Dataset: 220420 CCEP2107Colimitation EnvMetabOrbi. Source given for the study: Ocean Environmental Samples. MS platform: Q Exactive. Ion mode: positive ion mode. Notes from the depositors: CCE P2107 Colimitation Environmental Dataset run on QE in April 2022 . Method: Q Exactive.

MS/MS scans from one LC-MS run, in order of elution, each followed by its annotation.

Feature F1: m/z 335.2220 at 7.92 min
95.0857,31 C7H11+
173.1328,41 C13H17+
205.1225,35 C13H17O2+
219.1382,31 C14H19O2+
243.1382,42
299.2009,41 C20H27O2+
305.2114,53 C19H29O3+
317.1750,29
317.2115,100 C20H29O3+
335.2224,52 precursor
Interpretation: Ion formula C20H31O4+; adduct and structure open.

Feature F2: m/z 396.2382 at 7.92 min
301.1437,39 C18H21O4+
315.1588,51 C19H23O4+
315.1955,52 C20H27O3+
333.1696,65 C19H25O5+
343.1909,72 C21H27O4+
347.1487,43
361.1640,97
361.2017,100 C21H29O5+
379.1747,93
379.2129,50 C21H31O6+
Interpretation: Ion C21H34NO6+, likely [M+NH4]+ of C21H30O6; structure open.

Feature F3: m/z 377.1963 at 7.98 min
81.0701,100 C6H9+
107.0856,30 C8H11+
119.0858,33 C9H11+
133.1013,32
145.1012,27
299.1646,26 C19H23O3+
313.1800,31 C20H25O3+
341.1751,31 C21H25O4+
359.1854,53 C21H27O5+
377.1960,83 precursor
Interpretation: Ion formula C21H29O6+; adduct and structure open.

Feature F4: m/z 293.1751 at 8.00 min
99.0806,56 C6H11O+
131.0857,44 C10H11+
133.1014,41
155.1068,47 C9H15O2+
159.1171,43 C12H15+
181.0859,46 C10H13O3+
215.1434,41 C15H19O+
233.1540,41 C15H21O2+
275.1647,96 C17H23O3+
293.1749,100 precursor
Interpretation: Ion formula C17H25O4+; adduct and structure open.

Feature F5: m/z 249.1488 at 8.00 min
107.0856,22 C8H11+
119.0856,23 C9H11+
145.1013,27
161.0963,32 C11H13O+
171.1170,22 C13H15+
189.0912,29 C12H13O2+
189.1276,53 C13H17O+
203.1434,40 C14H19O+
231.1383,72 C15H19O2+
249.1489,100 precursor
Interpretation: Ion C15H21O3+, likely [M+H]+ of C15H20O3; structure open. Class: Prenol lipids.

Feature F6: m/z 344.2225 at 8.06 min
95.0856,5 C7H11+
98.0602,22 C5H8NO+
123.0806,7 C8H11O+
157.1015,11 C12H13+
185.0964,90 C13H13O+
202.1228,20 C13H16NO+
273.1644,13 C21H21+
291.1750,9 C21H23O+
326.2121,6 C21H28NO2+
344.2228,100 precursor
Interpretation: Ion formula C21H30NO3+; adduct and structure open.

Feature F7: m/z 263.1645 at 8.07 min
119.0857,8 C9H11+
133.1013,7
147.0806,10 C10H11O+
161.0963,11 C11H13O+
189.0911,10 C12H13O2+
203.1068,27 C13H15O2+
203.1433,13 C14H19O+
207.1019,8
245.1538,18 C16H21O2+
263.1645,100 precursor
Interpretation: Level 3: related to the [M+H]+ ion of Damsin, C=C1C(=O)OC2C1CCC(C)C1CCC(=O)C12C, with +CH2 (+14.0157 Da). 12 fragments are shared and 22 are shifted. Ion C16H23O3+, neutral C16H22O3. Treat the relationship as a lead only.

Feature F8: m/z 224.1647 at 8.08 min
138.0914,4 C8H12NO+
152.1071,4 C9H14NO+
163.0993,4
164.1071,23 C10H14NO+
178.1227,5 C11H16NO+
206.1541,77 C13H20NO+
224.1647,100 precursor
Interpretation: Ion C13H22NO2+, likely [M+H]+ of C13H21NO2; structure open.

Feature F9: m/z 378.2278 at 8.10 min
95.0493,60 C6H7O+
95.0856,34 C7H11+
107.0857,48 C8H11+
163.1119,36 C11H15O+
165.0913,100 C10H13O2+
315.1596,37 C19H23O4+
343.1545,55
343.1913,51 C21H27O4+
361.1642,61
361.2023,42 C21H29O5+
Interpretation: Ion C21H32NO5+, likely [M+NH4]+ of C21H28O5; structure open.

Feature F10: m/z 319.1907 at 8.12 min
145.1014,25
171.1170,20 C13H15+
213.1279,20 C15H17O+
259.1325,24 C16H19O3+
273.1490,20 C17H21O3+
273.1850,22 C18H25O2+
283.1703,25 C19H23O2+
301.1443,26
301.1801,71 C19H25O3+
319.1907,100 precursor
Interpretation: Ion formula C19H27O4+; adduct and structure open.

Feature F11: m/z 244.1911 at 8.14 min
81.0701,7 C6H9+
83.0858,8 C6H11+
93.0700,7 C7H9+
107.0857,6 C8H11+
149.1327,29 C11H17+
159.1171,6 C12H15+
166.1592,21 C11H20N+
167.1432,14 C11H19O+
194.1542,13 C12H20NO+
212.1647,100 C12H22NO2+
Interpretation: Ion C13H26NO3+, likely [M+H]+ of C13H25NO3; structure open. Class: Fatty Acyls.

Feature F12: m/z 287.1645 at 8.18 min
83.0494,27 C5H7O+
85.0286,16 C4H5O2+
191.0706,14 C11H11O3+
203.1435,18 C14H19O+
205.1223,25 C13H17O2+
227.1434,14 C16H19O+
231.1020,33 C14H15O3+
245.1541,22 C16H21O2+
269.1539,17 C18H21O2+
287.1645,100 precursor
Interpretation: Ion formula C18H23O3+; adduct and structure open.

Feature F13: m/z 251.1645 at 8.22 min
137.0599,7 C8H9O2+
145.1015,9
147.1170,17 C11H15+
175.1120,22 C12H15O+
187.1483,7 C14H19+
191.1433,10 C13H19O+
205.1590,17 C14H21O+
215.1435,11 C15H19O+
233.1539,22 C15H21O2+
251.1646,100 precursor
Interpretation: Ion C15H23O3+, likely [M+H]+ of C15H22O3; structure open.

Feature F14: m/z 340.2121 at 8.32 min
137.0963,18 C9H13O+
151.1119,17 C10H15O+
229.1591,15 C16H21O+
245.1541,23 C16H21O2+
259.1699,21 C17H23O2+
273.1489,13 C17H21O3+
277.1803,26 C17H25O3+
287.1645,25 C18H23O3+
305.1749,100 C18H25O4+
323.1850,51 C18H27O5+
Interpretation: Ion C18H30NO5+, likely [M+NH4]+ of C18H26O5; structure open.

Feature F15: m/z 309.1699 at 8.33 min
83.0858,60 C6H11+
125.1326,12 C9H17+
143.1432,23 C9H19O+
149.0235,100 C8H5O3+
161.1538,7 C9H21O2+
Interpretation: Ion C17H25O5+, likely [M+H]+ of C17H24O5; structure open. Class: Benzene and substituted derivatives.
Chance of each structure for C17H24O5 [M+H]+: Mono-hydroxy-isononyl phthalate, CC(O)CCC(C)CCCOC(=O)c1ccccc1C(=O)O: 21%; CC(CC(C)C(C)C(C)O)OC(=O)c1ccccc1C(=O)O: 5%; other: 74%

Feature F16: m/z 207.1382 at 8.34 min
93.0700,11 C7H9+
95.0857,11 C7H11+
119.0857,10 C9H11+
123.0806,15 C8H11O+
133.1013,10
147.1170,14 C11H15+
151.1120,30 C10H15O+
165.1275,11 C11H17O+
189.1275,16 C13H17O+
207.1382,100 precursor
Interpretation: Ion formula C13H19O2+; adduct and structure open.

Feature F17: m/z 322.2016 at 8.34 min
119.0874,7
187.1119,8 C13H15O+
189.1274,4 C13H17O+
227.1432,7 C16H19O+
241.1590,8 C17H21O+
259.1700,8 C17H23O2+
269.1544,7 C18H21O2+
287.1646,100 C18H23O3+
305.1747,37 C18H25O4+
322.2024,15 precursor
Interpretation: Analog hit: Psilostachyin B | C=C1C(=O)OC2C1CCC(C)=C1CCC(=O)OC12C | [M+NH4]+ | delta +42.0470 | +C3H6. 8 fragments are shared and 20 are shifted. Ion C18H28NO4+, neutral C18H24O4. The link is tentative.

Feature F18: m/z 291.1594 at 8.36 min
83.0858,96 C6H11+
125.1327,13 C9H17+
143.1433,26 C9H19O+
145.1016,12
149.0236,100 C8H5O3+
231.1381,15 C15H19O2+
245.1537,15 C16H21O2+
273.1490,22 C17H21O3+
273.1848,18
291.1594,39 precursor
Interpretation: Ion formula C17H23O4+; adduct and structure open.

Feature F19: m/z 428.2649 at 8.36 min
83.0494,31 C5H7O+
95.0492,41 C6H7O+
95.0857,33 C7H11+
107.0856,34 C8H11+
109.0650,37 C7H9O+
121.1013,31
123.0805,35 C8H11O+
165.0912,100 C10H13O2+
189.0907,33 C12H13O2+
197.1173,56 C11H17O3+
Interpretation: Ion C22H38NO7+, likely [M+NH4]+ of C22H34O7; structure open.

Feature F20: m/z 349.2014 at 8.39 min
95.0857,33 C7H11+
107.0855,35 C8H11+
109.1015,35 C8H13+
157.1016,34 C12H13+
171.1172,35 C13H15+
271.1695,49 C18H23O2+
285.1849,41 C19H25O2+
313.1802,44 C20H25O3+
331.1906,86 C20H27O4+
349.2003,100 precursor
Interpretation: Ion formula C20H29O5+; adduct and structure open.

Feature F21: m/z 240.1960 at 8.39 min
81.0701,49 C6H9+
95.0856,100 C7H11+
107.0857,16 C8H11+
109.1014,27 C8H13+
121.1013,33
135.1167,15 C10H15+
177.1273,13 C12H17O+
187.1483,22 C14H19+
223.1693,25 C14H23O2+
240.1959,19 precursor
Interpretation: Ion formula C14H26NO2+; adduct and structure open.

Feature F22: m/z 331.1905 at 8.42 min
109.0651,21 C7H9O+
119.0855,24 C9H11+
145.1014,21
151.0755,23 C9H11O2+
171.1171,21 C13H15+
271.1680,21
285.1852,26 C19H25O2+
313.1438,21
313.1802,62 C20H25O3+
331.1906,100 precursor
Interpretation: Ion formula C20H27O4+; adduct and structure open.

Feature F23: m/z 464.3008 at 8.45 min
95.0492,15 C6H7O+
98.0965,75 C6H12N+
107.0856,15 C8H11+
119.0855,15 C9H11+
121.1011,15
157.1013,16 C12H13+
383.2238,17
429.2327,25
446.2915,26 C26H40NO5+
464.3029,100 precursor
Interpretation: Ion formula C26H42NO6+; adduct and structure open.

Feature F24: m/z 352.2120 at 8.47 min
119.0855,25 C9H11+
257.1540,31 C17H21O2+
271.1696,44 C18H23O2+
275.1642,24 C17H23O3+
289.1800,54 C18H25O3+
299.1646,35 C19H23O3+
303.1594,31 C18H23O4+
317.1749,100 C19H25O4+
335.1486,34
335.1857,100 C19H27O5+
Interpretation: Ion C19H30NO5+, likely [M+NH4]+ of C19H26O5; structure open.

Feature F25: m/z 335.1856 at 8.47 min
95.0857,41 C7H11+
107.0857,42 C8H11+
109.1013,37 C8H13+
133.1014,40
257.1539,41 C17H21O2+
271.1695,40 C18H23O2+
289.1800,38 C18H25O3+
303.1595,40 C18H23O4+
317.1747,68 C19H25O4+
335.1852,100 precursor
Interpretation: Ion formula C19H27O5+; adduct and structure open. May be an in-source fragment of F24.

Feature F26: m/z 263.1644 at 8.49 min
157.1013,17 C12H13+
159.1171,20 C12H15+
177.1274,20
185.1324,21 C14H17+
203.1068,26 C13H15O2+
203.1432,23 C14H19O+
217.1590,20 C15H21O+
245.1172,19
245.1538,52 C16H21O2+
263.1643,100 precursor
Interpretation: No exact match. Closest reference: Damsin, C=C1C(=O)OC2C1CCC(C)C1CCC(=O)C12C ([M+H]+ 249.1485), shifted by +14.0157 (+CH2). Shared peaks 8, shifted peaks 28. That gives C16H22O3 ([M+H]+). Treat the relationship as a lead only.

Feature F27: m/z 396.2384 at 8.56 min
83.0495,38 C5H7O+
165.0911,43 C10H13O2+
315.1955,40 C20H27O3+
333.1691,37 C19H25O5+
343.1907,44 C21H27O4+
347.1858,44 C20H27O5+
361.1638,42
361.2013,100 C21H29O5+
379.1740,53
379.2126,53 C21H31O6+
Interpretation: Ion C21H34NO6+, likely [M+NH4]+ of C21H30O6; structure open.

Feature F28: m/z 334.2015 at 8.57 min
119.0857,14 C9H11+
215.1432,14 C15H19O+
217.1591,17 C15H21O+
243.1384,24 C16H19O2+
253.1590,13 C18H21O+
257.1541,18 C17H21O2+
271.1698,29 C18H23O2+
299.1646,54 C19H23O3+
317.1747,100 C19H25O4+
334.2031,60 precursor
Interpretation: Ion formula C19H28NO4+; adduct and structure open.

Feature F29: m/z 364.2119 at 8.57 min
119.0856,19 C9H11+
133.1013,19
269.1538,24 C18H21O2+
283.1693,43 C19H23O2+
287.1644,31 C18H23O3+
301.1801,48 C19H25O3+
311.1639,30 C20H23O3+
329.1750,88 C20H25O4+
347.1478,19
347.1855,100 C20H27O5+
Interpretation: Ion C20H30NO5+, likely [M+NH4]+ of C20H26O5; structure open.

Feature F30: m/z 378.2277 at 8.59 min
93.0700,53 C7H9+
121.1014,86
165.0913,60 C10H13O2+
261.1853,59 C17H25O2+
297.1850,50 C20H25O2+
315.1957,49 C20H27O3+
343.1575,77
343.1910,98 C21H27O4+
361.1646,67
361.2013,100 C21H29O5+
Interpretation: Ion C21H32NO5+, likely [M+NH4]+ of C21H28O5; structure open.
